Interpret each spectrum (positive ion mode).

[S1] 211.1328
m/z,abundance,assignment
70.0282,11,
70.0323,9,
70.0466,11,
70.0515,11,
70.0662,10,
147.1164,100,C11H15+ (loss of CH2O2 + H2O)
151.1117,11,C10H15O+ (loss of C2H4O2)
165.1271,87,C11H17O+ (loss of CH2O2)
175.1116,10,C12H15O+ (loss of 2 H2O)
193.1217,19,C12H17O2+ (loss of H2O)
ID: Composition C12H19O3+; not identified further. Estimated probability 1.00. tR 8.0 min.

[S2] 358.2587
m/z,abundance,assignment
85.0280,4,C4H5O2+
95.0851,25,C7H11+
137.1321,94,C10H17+
145.0491,9,C6H9O4+
155.1427,70,C10H19O+
161.1322,5,C12H17+
179.1427,8,C12H19O+
197.1532,16,C12H21O2+
215.1637,16,C12H23O3+
299.1846,100,C16H27O5+ (loss of C3H9N)
ID: Composition C19H36NO5+; not identified further. Estimated probability 0.99. tR 8.1 min.

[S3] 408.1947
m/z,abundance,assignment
156.0110,46,C6H6NO2S+
217.1456,5,
218.1535,10,C14H20NO+
233.1644,12,C14H21N2O+
234.1486,13,C14H20NO2+
241.1000,100,
341.1897,5,C17H29N2O3S+ (loss of C3HNO)
373.1571,7,C20H25N2O3S+ (loss of H2O + NH3)
390.1841,13,C20H28N3O3S+ (loss of H2O)
391.1676,40,C20H27N2O4S+ (loss of NH3)
ID: C20H30N3O4S+; most likely C20H29N3O4S as [M+H]+. No structure assigned. Estimated probability 0.93. tR 8.3 min.

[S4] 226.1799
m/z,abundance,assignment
70.0334,3,
70.0367,3,
70.0511,3,
70.0563,4,
70.0719,2,
70.0903,3,
180.1742,15,C12H22N+ (loss of CH2O2)
198.1852,3,
208.1692,100,C13H22NO+ (loss of H2O)
226.1796,24,C13H24NO2+ (precursor)
ID: Composition C13H24NO2+; not identified further. Estimated probability 0.96. tR 8.3 min.

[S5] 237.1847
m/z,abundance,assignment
70.0732,29,
95.0852,26,C7H11+
109.1007,54,C8H13+
121.1008,31,C9H13+
123.1163,22,C9H15+
137.1320,39,C10H17+
177.1633,43,C13H21+ (loss of C2H4O2)
181.1219,23,C11H17O2+ (loss of C4H8)
201.1630,22,C15H21+ (loss of 2 H2O)
219.1740,100,C15H23O+ (loss of H2O)
ID: Composition C15H25O2+; not identified further. Estimated probability 1.00. tR 8.8 min.

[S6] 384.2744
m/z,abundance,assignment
121.1010,15,C9H13+
163.1477,92,C12H19+
181.1583,34,C12H21O+
187.1479,13,C14H19+
205.1585,13,C14H21O+
213.0754,47,C10H13O5+
223.1690,10,C14H23O2+
325.2004,100,C18H29O5+ (loss of C3H9N)
341.1331,19,
343.0500,8,
ID: Composition C21H38NO5+; not identified further. Estimated probability 1.00. tR 8.8 min.

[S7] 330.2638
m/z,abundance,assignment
85.1008,4,C6H13+
106.8543,2,
120.1077,3,
141.1640,3,
168.1016,2,
194.7816,5,
194.8564,3,
270.2366,3,
271.1899,100,C15H27O4+ (loss of C3H9N)
321.8666,3,
ID: Composition C18H36NO4+; not identified further. Estimated probability 0.96. tR 8.9 min.

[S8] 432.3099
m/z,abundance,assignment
120.0990,8,
156.8639,5,
194.7930,6,
270.2191,7,
339.2699,6,
341.1879,24,
343.0701,7,
352.9420,7,
409.3271,6,
414.2993,100,C26H40NO3+ (loss of H2O)
ID: Composition C26H42NO4+; not identified further. Estimated probability 0.93. tR 9.0 min.

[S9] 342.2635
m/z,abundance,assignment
120.0952,5,
163.1476,10,C12H19+
168.1021,3,
172.9350,4,
181.1584,9,C12H21O+
194.7706,4,
199.1687,9,C12H23O2+
270.2052,4,C15H28NO3+ (loss of C4H8O)
283.1898,100,C16H27O4+ (loss of C3H9N)
321.7392,3,
ID: Composition C19H36NO4+; not identified further. Estimated probability 1.00. tR 9.1 min.

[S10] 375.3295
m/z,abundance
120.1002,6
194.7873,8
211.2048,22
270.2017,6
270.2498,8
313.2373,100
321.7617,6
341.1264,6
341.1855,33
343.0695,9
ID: No annotation. tR 9.6 min.

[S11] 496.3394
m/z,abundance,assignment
184.0735,33,C5H15NO4P+
194.7690,10,
194.7842,11,
270.2262,12,
341.1922,46,
341.3057,10,
343.0714,16,
466.9574,24,
474.9089,11,
478.3280,100,C24H49NO6P+ (loss of H2O)
ID: Composition C24H51NO7P+; not identified further. Estimated probability 0.95. tR 10.4 min.

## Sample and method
Species: Homo sapiens
MS platform: LTQ Orbitrap
Treatment: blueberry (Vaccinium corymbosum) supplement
Method: positive ionization, DDA, LTQ Orbitrap
Material: urine
Time: 48 h
Study: FBMN Bilberry Blueberry Intervention Human Trial Urine
Repository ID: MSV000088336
